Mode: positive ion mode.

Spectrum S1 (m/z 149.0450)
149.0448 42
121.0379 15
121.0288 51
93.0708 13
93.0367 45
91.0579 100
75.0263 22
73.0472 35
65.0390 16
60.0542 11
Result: No confident match or formula. Retention time: 3.6 min.

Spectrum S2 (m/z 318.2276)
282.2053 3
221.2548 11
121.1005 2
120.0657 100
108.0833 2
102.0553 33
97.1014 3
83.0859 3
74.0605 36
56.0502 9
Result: Likely formula C16H31NO5 ([M+H]+, ion C16H32NO5+). Class: Carboxylic acids and derivatives. Estimated probability 0.98. Retention time: 3.6 min.
Annotated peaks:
  120.0657 C4H10NO3+ (C12H22O2 lost)
  102.0553 C4H8NO2+
  74.0605 C3H8NO+
  56.0502 C3H6N+

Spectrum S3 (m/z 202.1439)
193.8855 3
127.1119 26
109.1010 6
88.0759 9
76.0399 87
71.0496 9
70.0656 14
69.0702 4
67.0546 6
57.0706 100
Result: Capryloylglycine, C10H19NO3, [M+H]+, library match (level 2). SMILES C(O)(CCCCCCC)=NCC(=O)O. Compound class: Organic acids and derivatives / Carboxylic acids and derivatives. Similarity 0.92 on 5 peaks. Retention time: 3.6 min.
Annotated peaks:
  127.1119 C8H15O+ (C2H5NO2 lost)
  109.1010 C8H13+ (C2H7NO3 lost)
  76.0399 C2H6NO2+ (C8H14O lost)
  67.0546 C5H7+ (C5H13NO3 lost)
  57.0706 C4H9+ from *CCCC

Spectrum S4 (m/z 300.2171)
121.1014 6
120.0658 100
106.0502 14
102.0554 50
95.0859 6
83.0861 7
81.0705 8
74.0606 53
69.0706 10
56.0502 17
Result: Likely formula C16H29NO4 ([M+H]+, ion C16H30NO4+). Class: Carboxylic acids and derivatives. Estimated probability 0.95. Retention time: 3.7 min.
Annotated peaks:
  121.1014 C9H13+ (C7H17NO4 lost)
  120.0658 C4H10NO3+ (C12H20O lost)
  106.0502 C3H8NO3+ (C13H22O lost)
  102.0554 C4H8NO2+ (C12H22O2 lost)
  95.0859 C7H11+
  83.0861 C6H11+
  81.0705 C6H9+
  74.0606 C3H8NO+
  69.0706 C5H9+
  56.0502 C3H6N+

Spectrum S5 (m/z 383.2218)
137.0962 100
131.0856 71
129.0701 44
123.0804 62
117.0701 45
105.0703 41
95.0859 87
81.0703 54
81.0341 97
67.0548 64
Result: Composition C24H31O4+; not identified further. Estimated probability 0.99. Retention time: 3.8 min.
Annotated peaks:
  137.0962 C9H13O+
  131.0856 C10H11+
  129.0701 C10H9+
  123.0804 C8H11O+
  117.0701 C9H9+
  105.0703 C8H9+
  95.0859 C7H11+
  81.0703 C6H9+
  81.0341 C5H5O+
  67.0548 C5H7+

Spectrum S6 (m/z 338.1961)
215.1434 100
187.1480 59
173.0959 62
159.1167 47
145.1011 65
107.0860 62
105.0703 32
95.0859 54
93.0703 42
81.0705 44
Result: Composition C18H28NO5+; not identified further. Estimated probability 0.97. Retention time: 3.8 min.
Annotated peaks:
  215.1434 C15H19O+ (C3H9NO4 lost)
  187.1480 C14H19+ (C4H9NO5 lost)
  173.0959 C12H13O+ (C6H15NO4 lost)
  159.1167 C12H15+ (C6H13NO5 lost)
  145.1011 C11H13+ (C7H15NO5 lost)
  107.0860 C8H11+
  105.0703 C8H9+
  95.0859 C7H11+
  93.0703 C7H9+
  81.0705 C6H9+

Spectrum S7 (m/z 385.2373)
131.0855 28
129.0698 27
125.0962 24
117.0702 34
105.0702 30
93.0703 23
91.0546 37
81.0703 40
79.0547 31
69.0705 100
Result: Composition C24H33O4+; not identified further. Estimated probability 1.00. Retention time: 3.8 min.
Annotated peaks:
  131.0855 C10H11+
  129.0698 C10H9+
  125.0962 C8H13O+
  117.0702 C9H9+
  105.0702 C8H9+
  93.0703 C7H9+
  91.0546 C7H7+
  81.0703 C6H9+
  79.0547 C6H7+
  69.0705 C5H9+

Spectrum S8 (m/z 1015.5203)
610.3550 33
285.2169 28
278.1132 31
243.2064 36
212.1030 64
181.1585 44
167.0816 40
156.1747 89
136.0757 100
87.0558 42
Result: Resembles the [M+H]+ spectrum of Iturin A6 (CC(C)CCCCCCCCCCC1CC(=O)NC(CC(=N)O)C(=O)NC(Cc2ccc(O)cc2)C(=O)NC(CC(=N)O)C(=O)NC(CCC(=N)O)C(=O)N2CCCC2C(=O)NC(CC(=N)O)C(=O)NC(CO)C(=O)N1, m/z 1071.5833); the precursor differs by -C4H8. So [M+H]+ of C46H70N12O14. Probably C4H8 fewer (shorter chain); the site is not known. Treat the relationship as a lead only. Retention time: 3.9 min.
Annotated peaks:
  285.2169 C15H29N2O3+
  278.1132 C13H16N3O4+
  243.2064 C13H27N2O2+
  212.1030 C9H14N3O3+
  167.0816 C8H11N2O2+
  156.1747 C10H22N+
  136.0757 C8H10NO+
  87.0558 C3H7N2O+

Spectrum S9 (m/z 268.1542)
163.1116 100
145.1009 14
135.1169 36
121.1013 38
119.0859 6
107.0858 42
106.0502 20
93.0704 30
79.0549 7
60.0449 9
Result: Composition C14H22NO4+; not identified further. Estimated probability 1.00. Retention time: 3.9 min.
Annotated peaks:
  163.1116 C11H15O+ (C3H7NO3 lost)
  145.1009 C11H13+ (C3H9NO4 lost)
  135.1169 C10H15+ (C4H7NO4 lost)
  121.1013 C9H13+ (C5H9NO4 lost)
  119.0859 C9H11+ (C5H11NO4 lost)
  107.0858 C8H11+ (C6H11NO4 lost)
  106.0502 C3H8NO3+ (C11H14O lost)
  93.0704 C7H9+ (C7H13NO4 lost)
  79.0549 C6H7+ (C8H15NO4 lost)
  60.0449 C2H6NO+

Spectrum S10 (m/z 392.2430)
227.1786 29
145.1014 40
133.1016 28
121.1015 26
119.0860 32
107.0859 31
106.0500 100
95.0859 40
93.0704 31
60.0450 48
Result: Composition C22H34NO5+; not identified further. Estimated probability 0.99. Retention time: 3.9 min.
Annotated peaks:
  145.1014 C11H13+
  133.1016 C10H13+
  121.1015 C9H13+
  119.0860 C9H11+
  107.0859 C8H11+
  106.0500 C3H8NO3+
  95.0859 C7H11+
  93.0704 C7H9+
  60.0450 C2H6NO+

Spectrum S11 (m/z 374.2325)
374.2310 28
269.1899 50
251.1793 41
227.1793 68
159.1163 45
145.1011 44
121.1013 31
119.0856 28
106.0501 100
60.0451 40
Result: Composition C22H32NO4+; not identified further. Estimated probability 0.97. Retention time: 3.9 min.
Annotated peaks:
  374.2310 precursor
  269.1899 C19H25O+ (C3H7NO3 lost)
  251.1793 C19H23+ (C3H9NO4 lost)
  227.1793 C17H23+ (C5H9NO4 lost)
  159.1163 C12H15+
  145.1011 C11H13+
  121.1013 C9H13+
  119.0856 C9H11+
  106.0501 C3H8NO3+
  60.0451 C2H6NO+

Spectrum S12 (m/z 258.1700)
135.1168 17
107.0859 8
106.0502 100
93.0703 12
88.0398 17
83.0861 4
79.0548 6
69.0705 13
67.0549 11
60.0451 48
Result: Composition C13H24NO4+; not identified further. Estimated probability 1.00. Retention time: 4.0 min.
Annotated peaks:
  135.1168 C10H15+ (C3H9NO4 lost)
  107.0859 C8H11+ (C5H13NO4 lost)
  106.0502 C3H8NO3+ (C10H16O lost)
  93.0703 C7H9+ (C6H15NO4 lost)
  88.0398 C3H6NO2+ (C10H18O2 lost)
  79.0548 C6H7+ (C7H17NO4 lost)
  69.0705 C5H9+ (C8H15NO4 lost)
  67.0549 C5H7+ (C8H17NO4 lost)
  60.0451 C2H6NO+ (C11H18O3 lost)

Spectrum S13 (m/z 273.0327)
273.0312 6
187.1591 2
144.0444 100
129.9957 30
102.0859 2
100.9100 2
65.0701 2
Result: Likely formula C13H8N2O3S ([M+H]+, ion C13H9N2O3S+). Estimated probability 0.73. Retention time: 4.0 min.
Chance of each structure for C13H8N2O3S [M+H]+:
  Indolokine A5, O=C(O)c1csc(C(=O)c2c[nH]c3ccccc23)n1 (0.39)
  1H-indole-3-carbonyl 1,3-thiazole-4-carboxylate, O=C(OC(=O)c1c[nH]c2ccccc12)c1cscn1 (0.03)
  not listed (0.58)
Annotated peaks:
  273.0312 precursor
  144.0444 C9H6NO+ (C4H3NO2S lost)
  129.9957 C4H4NO2S+ (C9H5NO lost)

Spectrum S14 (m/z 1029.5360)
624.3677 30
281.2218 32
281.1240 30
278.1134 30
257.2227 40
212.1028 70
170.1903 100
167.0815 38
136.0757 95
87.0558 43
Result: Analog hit: Iturin A6 | CC(C)CCCCCCCCCCC1CC(=O)NC(CC(=N)O)C(=O)NC(Cc2ccc(O)cc2)C(=O)NC(CC(=N)O)C(=O)NC(CCC(=N)O)C(=O)N2CCCC2C(=O)NC(CC(=N)O)C(=O)NC(CO)C(=O)N1 | [M+H]+ | delta -42.0470 | -C3H6. So [M+H]+ of C47H72N12O14. Suggests C3H6 fewer (shorter chain). Treat the relationship as a lead only. Retention time: 4.1 min.
Annotated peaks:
  281.2218 C16H29N2O2+
  278.1134 C13H16N3O4+
  257.2227 C14H29N2O2+
  212.1028 C9H14N3O3+
  170.1903 C11H24N+
  167.0815 C8H11N2O2+
  136.0757 C8H10NO+
  87.0558 C3H7N2O+

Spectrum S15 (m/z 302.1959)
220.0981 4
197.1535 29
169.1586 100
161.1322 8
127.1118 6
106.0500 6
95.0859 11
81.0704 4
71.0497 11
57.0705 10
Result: Composition C15H28NO5+; not identified further. Class: Carboxylic acids and derivatives. Estimated probability 1.00. Retention time: 4.1 min.
Annotated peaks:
  197.1535 C12H21O2+ (C3H7NO3 lost)
  169.1586 C11H21O+ (C4H7NO4 lost)
  161.1322 C12H17+ (C3H11NO5 lost)
  127.1118 C8H15O+ (C7H13NO4 lost)
  106.0500 C3H8NO3+ (C12H20O2 lost)
  95.0859 C7H11+
  81.0704 C6H9+
  71.0497 C4H7O+
  57.0705 C4H9+

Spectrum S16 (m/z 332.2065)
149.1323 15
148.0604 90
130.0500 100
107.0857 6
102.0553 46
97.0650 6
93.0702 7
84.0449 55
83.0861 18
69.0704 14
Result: Likely formula C16H29NO6 ([M+H]+, ion C16H30NO6+). Class: Carboxylic acids and derivatives. Estimated probability 0.96. Retention time: 4.1 min.
Chance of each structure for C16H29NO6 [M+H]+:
  3-hydroxyundecanoyl glutamic acid, CCCCCCCCC(O)CC(=O)NC(CCC(=O)O)C(=O)O (in silico) (0.12)
  not listed (0.88)
Annotated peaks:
  149.1323 C11H17+ (C5H13NO6 lost)
  148.0604 C5H10NO4+ (C11H20O2 lost)
  130.0500 C5H8NO3+
  107.0857 C8H11+
  102.0553 C4H8NO2+
  97.0650 C6H9O+
  93.0702 C7H9+
  84.0449 C4H6NO+
  83.0861 C6H11+
  69.0704 C5H9+

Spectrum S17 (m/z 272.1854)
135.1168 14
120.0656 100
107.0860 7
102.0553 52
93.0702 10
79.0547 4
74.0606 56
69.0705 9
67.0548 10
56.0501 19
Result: Composition C14H26NO4+; not identified further. Class: Carboxylic acids and derivatives. Estimated probability 1.00. Retention time: 4.2 min.
Annotated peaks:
  135.1168 C10H15+ (C4H11NO4 lost)
  120.0656 C4H10NO3+ (C10H16O lost)
  107.0860 C8H11+ (C6H15NO4 lost)
  102.0553 C4H8NO2+ (C10H18O2 lost)
  93.0702 C7H9+ (C7H17NO4 lost)
  79.0547 C6H7+ (C8H19NO4 lost)
  74.0606 C3H8NO+ (C11H18O3 lost)
  69.0705 C5H9+
  67.0548 C5H7+
  56.0501 C3H6N+

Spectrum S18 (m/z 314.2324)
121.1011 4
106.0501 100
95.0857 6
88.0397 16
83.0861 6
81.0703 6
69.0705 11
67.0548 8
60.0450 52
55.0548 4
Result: Composition C17H32NO4+; not identified further. Class: Carboxylic acids and derivatives. Estimated probability 0.99. Retention time: 4.2 min.
Annotated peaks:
  121.1011 C9H13+ (C8H19NO4 lost)
  106.0501 C3H8NO3+
  95.0857 C7H11+
  88.0397 C3H6NO2+
  83.0861 C6H11+
  81.0703 C6H9+
  69.0705 C5H9+
  67.0548 C5H7+
  60.0450 C2H6NO+
  55.0548 C4H7+

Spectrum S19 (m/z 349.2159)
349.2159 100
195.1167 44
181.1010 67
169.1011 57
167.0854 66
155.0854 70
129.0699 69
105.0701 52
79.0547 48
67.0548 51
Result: Composition C24H29O2+; not identified further. Estimated probability 0.99. Retention time: 4.3 min.
Annotated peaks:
  349.2159 precursor
  195.1167 C15H15+ (C9H14O2 lost)
  181.1010 C14H13+ (C10H16O2 lost)
  169.1011 C13H13+ (C11H16O2 lost)
  167.0854 C13H11+ (C11H18O2 lost)
  155.0854 C12H11+ (C12H18O2 lost)
  129.0699 C10H9+
  105.0701 C8H9+
  79.0547 C6H7+
  67.0548 C5H7+

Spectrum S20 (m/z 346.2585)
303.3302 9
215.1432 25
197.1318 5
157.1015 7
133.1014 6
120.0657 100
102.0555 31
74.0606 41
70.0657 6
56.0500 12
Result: Likely formula C18H35NO5 ([M+H]+, ion C18H36NO5+). Class: Carboxylic acids and derivatives. Estimated probability 0.98. Retention time: 4.3 min.
Annotated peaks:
  215.1432 C15H19O+ (C3H17NO4 lost)
  157.1015 C12H13+ (C6H23NO5 lost)
  133.1014 C10H13+
  120.0657 C4H10NO3+
  102.0555 C4H8NO2+
  74.0606 C3H8NO+
  70.0657 C4H8N+
  56.0500 C3H6N+

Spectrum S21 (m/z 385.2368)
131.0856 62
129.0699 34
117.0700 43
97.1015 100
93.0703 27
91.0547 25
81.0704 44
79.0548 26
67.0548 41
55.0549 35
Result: Composition C24H33O4+; not identified further. Estimated probability 1.00. Retention time: 4.3 min.
Annotated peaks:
  131.0856 C10H11+
  129.0699 C10H9+
  117.0700 C9H9+
  97.1015 C7H13+
  93.0703 C7H9+
  91.0547 C7H7+
  81.0704 C6H9+
  79.0548 C6H7+
  67.0548 C5H7+
  55.0549 C4H7+

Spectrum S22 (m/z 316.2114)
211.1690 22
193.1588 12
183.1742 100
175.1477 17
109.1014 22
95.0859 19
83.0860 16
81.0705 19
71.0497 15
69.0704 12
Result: Likely formula C16H29NO5 ([M+H]+, ion C16H30NO5+). Class: Carboxylic acids and derivatives. Estimated probability 0.93. Retention time: 4.4 min.
Annotated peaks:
  211.1690 C13H23O2+ (C3H7NO3 lost)
  193.1588 C13H21O+ (C3H9NO4 lost)
  183.1742 C12H23O+ (C4H7NO4 lost)
  175.1477 C13H19+ (C3H11NO5 lost)
  109.1014 C8H13+
  95.0859 C7H11+
  83.0860 C6H11+
  81.0705 C6H9+
  71.0497 C4H7O+
  69.0704 C5H9+

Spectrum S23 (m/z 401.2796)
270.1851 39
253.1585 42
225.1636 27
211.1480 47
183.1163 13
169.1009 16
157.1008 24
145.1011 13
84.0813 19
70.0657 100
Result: Best ion formula, uncertain: C24H37N2O3+. Estimated probability 0.74. Retention time: 4.4 min.
Annotated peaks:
  270.1851 C18H24NO+ (C6H13NO2 lost)
  253.1585 C18H21O+ (C6H16N2O2 lost)
  225.1636 C17H21+ (C7H16N2O3 lost)
  211.1480 C16H19+ (C8H18N2O3 lost)
  183.1163 C14H15+
  169.1009 C13H13+
  157.1008 C12H13+
  145.1011 C11H13+
  84.0813 C5H10N+
  70.0657 C4H8N+

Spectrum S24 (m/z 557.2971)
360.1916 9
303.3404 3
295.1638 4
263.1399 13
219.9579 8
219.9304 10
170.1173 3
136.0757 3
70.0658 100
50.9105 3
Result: Likely formula C29H40N4O7 ([M+H]+, ion C29H41N4O7+). Class: Polypeptides. Estimated probability 0.96. Retention time: 4.5 min.
Annotated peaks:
  360.1916 C19H26N3O4+ (C10H15NO3 lost)
  263.1399 C14H19N2O3+
  70.0658 C4H8N+

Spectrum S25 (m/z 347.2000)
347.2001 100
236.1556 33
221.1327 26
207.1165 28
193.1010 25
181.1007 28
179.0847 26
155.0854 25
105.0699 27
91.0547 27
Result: Composition C24H27O2+; not identified further. Estimated probability 0.98. Retention time: 4.5 min.
Annotated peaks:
  347.2001 precursor
  236.1556 C18H20+•
  221.1327 C17H17+ (C7H10O2 lost)
  207.1165 C16H15+ (C8H12O2 lost)
  193.1010 C15H13+ (C9H14O2 lost)
  181.1007 C14H13+ (C10H14O2 lost)
  155.0854 C12H11+ (C12H16O2 lost)
  105.0699 C8H9+
  91.0547 C7H7+

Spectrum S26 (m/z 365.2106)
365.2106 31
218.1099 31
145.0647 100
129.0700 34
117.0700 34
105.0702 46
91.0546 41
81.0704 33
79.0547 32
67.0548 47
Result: Composition C24H29O3+; not identified further. Estimated probability 0.91. Retention time: 4.5 min.
Annotated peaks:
  365.2106 precursor
  218.1099 C17H14+•
  145.0647 C10H9O+
  129.0700 C10H9+
  117.0700 C9H9+
  105.0702 C8H9+
  91.0546 C7H7+
  81.0704 C6H9+
  79.0547 C6H7+
  67.0548 C5H7+

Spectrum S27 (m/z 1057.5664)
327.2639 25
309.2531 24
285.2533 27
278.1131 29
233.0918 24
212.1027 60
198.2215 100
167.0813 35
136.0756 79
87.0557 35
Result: Composition C49H77N12O14+; not identified further. Estimated probability 1.00. Retention time: 4.6 min.
Annotated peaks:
  327.2639 C18H35N2O3+
  309.2531 C18H33N2O2+
  285.2533 C16H33N2O2+
  278.1131 C13H16N3O4+
  233.0918 C12H13N2O3+
  212.1027 C9H14N3O3+
  198.2215 C13H28N+
  167.0813 C8H11N2O2+
  136.0756 C8H10NO+
  87.0557 C3H7N2O+

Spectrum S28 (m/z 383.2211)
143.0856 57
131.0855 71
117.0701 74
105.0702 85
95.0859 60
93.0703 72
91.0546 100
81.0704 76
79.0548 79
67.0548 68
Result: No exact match. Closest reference: Resibufogenin, CC12CCC(O)CC1CCC1C2CCC2(C)C(c3ccc(=O)oc3)CC3OC312 ([M+H]+ 385.2373), shifted by -2.0157 (-H2). Likely C24H30O4, observed as [M+H]+. The link is tentative. Retention time: 4.6 min.
Annotated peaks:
  143.0856 C11H11+
  131.0855 C10H11+
  117.0701 C9H9+
  105.0702 C8H9+
  95.0859 C7H11+
  93.0703 C7H9+
  91.0546 C7H7+
  81.0704 C6H9+
  79.0548 C6H7+
  67.0548 C5H7+

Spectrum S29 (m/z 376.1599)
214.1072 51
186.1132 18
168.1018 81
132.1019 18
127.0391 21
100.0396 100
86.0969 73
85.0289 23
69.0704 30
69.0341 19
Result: Composition C16H26NO9+; not identified further. Estimated probability 0.99. Retention time: 4.7 min.
Annotated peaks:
  214.1072 C10H16NO4+ (C6H10O5 lost)
  186.1132 C9H16NO3+ (C7H10O6 lost)
  168.1018 C9H14NO2+
  132.1019 C6H14NO2+
  127.0391 C6H7O3+
  100.0396 C4H6NO2+
  86.0969 C5H12N+
  85.0289 C4H5O2+
  69.0704 C5H9+
  69.0341 C4H5O+

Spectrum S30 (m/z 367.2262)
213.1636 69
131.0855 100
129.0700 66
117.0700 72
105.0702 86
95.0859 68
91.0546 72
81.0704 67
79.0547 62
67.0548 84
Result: Composition C24H31O3+; not identified further. Estimated probability 1.00. Retention time: 4.7 min.
Annotated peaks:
  213.1636 C16H21+ (C8H10O3 lost)
  131.0855 C10H11+
  129.0700 C10H9+
  117.0700 C9H9+
  105.0702 C8H9+
  95.0859 C7H11+
  91.0546 C7H7+
  81.0704 C6H9+
  79.0547 C6H7+
  67.0548 C5H7+

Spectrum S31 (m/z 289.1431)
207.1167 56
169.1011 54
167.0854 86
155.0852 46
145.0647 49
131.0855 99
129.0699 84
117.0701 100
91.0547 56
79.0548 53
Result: Composition C17H21O4+; not identified further. Estimated probability 1.00. Retention time: 4.7 min.
Annotated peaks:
  207.1167 C16H15+ (CH6O4 lost)
  169.1011 C13H13+ (C4H8O4 lost)
  167.0854 C13H11+ (C4H10O4 lost)
  155.0852 C12H11+ (C5H10O4 lost)
  145.0647 C10H9O+ (C7H12O3 lost)
  131.0855 C10H11+ (C7H10O4 lost)
  129.0699 C10H9+ (C7H12O4 lost)
  117.0701 C9H9+ (C8H12O4 lost)
  91.0547 C7H7+ (C10H14O4 lost)
  79.0548 C6H7+

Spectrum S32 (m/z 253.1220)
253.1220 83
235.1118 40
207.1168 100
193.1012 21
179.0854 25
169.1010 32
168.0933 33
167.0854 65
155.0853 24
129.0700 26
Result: Composition C17H17O2+; not identified further. Estimated probability 0.99. Retention time: 4.7 min.
Annotated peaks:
  253.1220 precursor
  235.1118 C17H15O+ (H2O lost)
  207.1168 C16H15+ (CH2O2 lost)
  193.1012 C15H13+ (C2H4O2 lost)
  179.0854 C14H11+ (C3H6O2 lost)
  169.1010 C13H13+ (C4H4O2 lost)
  168.0933 C13H12+•
  167.0854 C13H11+ (C4H6O2 lost)
  155.0853 C12H11+ (C5H6O2 lost)
  129.0700 C10H9+ (C7H8O2 lost)

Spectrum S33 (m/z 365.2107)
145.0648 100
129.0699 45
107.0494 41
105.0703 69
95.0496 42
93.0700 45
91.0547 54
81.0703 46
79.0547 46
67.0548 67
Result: Composition C24H29O3+; not identified further. Estimated probability 0.91. Retention time: 4.9 min.
Annotated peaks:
  145.0648 C10H9O+
  129.0699 C10H9+
  107.0494 C7H7O+
  105.0703 C8H9+
  95.0496 C6H7O+
  93.0700 C7H9+
  91.0547 C7H7+
  81.0703 C6H9+
  79.0547 C6H7+
  67.0548 C5H7+

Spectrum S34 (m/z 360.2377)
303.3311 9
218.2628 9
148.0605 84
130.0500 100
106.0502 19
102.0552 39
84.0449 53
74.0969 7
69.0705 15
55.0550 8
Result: Likely formula C18H33NO6 ([M+H]+, ion C18H34NO6+). Class: Carboxylic acids and derivatives. Estimated probability 0.96. Retention time: 4.9 min.
Chance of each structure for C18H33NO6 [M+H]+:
  3-hydroxytridecanoyl glutamic acid, CCCCCCCCCCC(O)CC(=O)NC(CCC(=O)O)C(=O)O (in silico) (0.12)
  not listed (0.88)
Annotated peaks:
  148.0605 C5H10NO4+
  130.0500 C5H8NO3+
  106.0502 C3H8NO3+
  102.0552 C4H8NO2+
  84.0449 C4H6NO+
  74.0969 C4H12N+
  69.0705 C5H9+
  55.0550 C4H7+

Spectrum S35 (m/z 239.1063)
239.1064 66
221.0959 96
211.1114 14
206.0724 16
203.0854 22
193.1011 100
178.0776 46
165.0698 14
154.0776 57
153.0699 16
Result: Composition C16H15O2+; not identified further. Estimated probability 0.99. Retention time: 4.9 min.
Annotated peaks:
  239.1064 precursor
  221.0959 C16H13O+ (H2O lost)
  211.1114 C15H15O+ (CO lost)
  206.0724 C15H10O+•
  203.0854 C16H11+ (2 H2O lost)
  193.1011 C15H13+ (CH2O2 lost)
  178.0776 C14H10+•
  165.0698 C13H9+ (C3H6O2 lost)
  154.0776 C12H10+•
  153.0699 C12H9+ (C4H6O2 lost)

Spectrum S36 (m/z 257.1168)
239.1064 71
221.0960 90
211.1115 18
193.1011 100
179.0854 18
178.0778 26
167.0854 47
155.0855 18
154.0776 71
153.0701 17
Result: Composition C16H17O3+; not identified further. Estimated probability 0.99. Retention time: 4.9 min.
Annotated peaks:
  239.1064 C16H15O2+ (H2O lost)
  221.0960 C16H13O+ (2 H2O lost)
  211.1115 C15H15O+ (CH2O2 lost)
  193.1011 C15H13+ (CH2O2 + H2O lost)
  179.0854 C14H11+ (C2H6O3 lost)
  178.0778 C14H10+•
  167.0854 C13H11+ (C3H6O3 lost)
  155.0855 C12H11+ (C4H6O3 lost)
  154.0776 C12H10+•
  153.0701 C12H9+ (C4H8O3 lost)

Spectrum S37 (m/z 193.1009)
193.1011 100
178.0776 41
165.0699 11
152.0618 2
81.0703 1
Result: Composition C15H13+; not identified further. Estimated probability 0.99. Retention time: 4.9 min.
Annotated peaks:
  193.1011 precursor
  178.0776 C14H10+•
  165.0699 C13H9+ (C2H4 lost)

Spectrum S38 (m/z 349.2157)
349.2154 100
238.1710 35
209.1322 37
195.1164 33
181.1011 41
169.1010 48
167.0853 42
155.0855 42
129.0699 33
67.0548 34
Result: Composition C24H29O2+; not identified further. Estimated probability 0.99. Retention time: 5.0 min.
Annotated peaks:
  349.2154 precursor
  238.1710 C18H22+•
  209.1322 C16H17+ (C8H12O2 lost)
  195.1164 C15H15+ (C9H14O2 lost)
  181.1011 C14H13+ (C10H16O2 lost)
  169.1010 C13H13+ (C11H16O2 lost)
  167.0853 C13H11+ (C11H18O2 lost)
  155.0855 C12H11+ (C12H18O2 lost)
  129.0699 C10H9+
  67.0548 C5H7+

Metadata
Listed for the study as a whole: Botrytis cinerea, Bacillus subtilis
Acquired on: Q Exactive HF
Method: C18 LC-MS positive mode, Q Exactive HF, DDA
Dataset: Botrytis-Bacillus - Interaction
Keywords: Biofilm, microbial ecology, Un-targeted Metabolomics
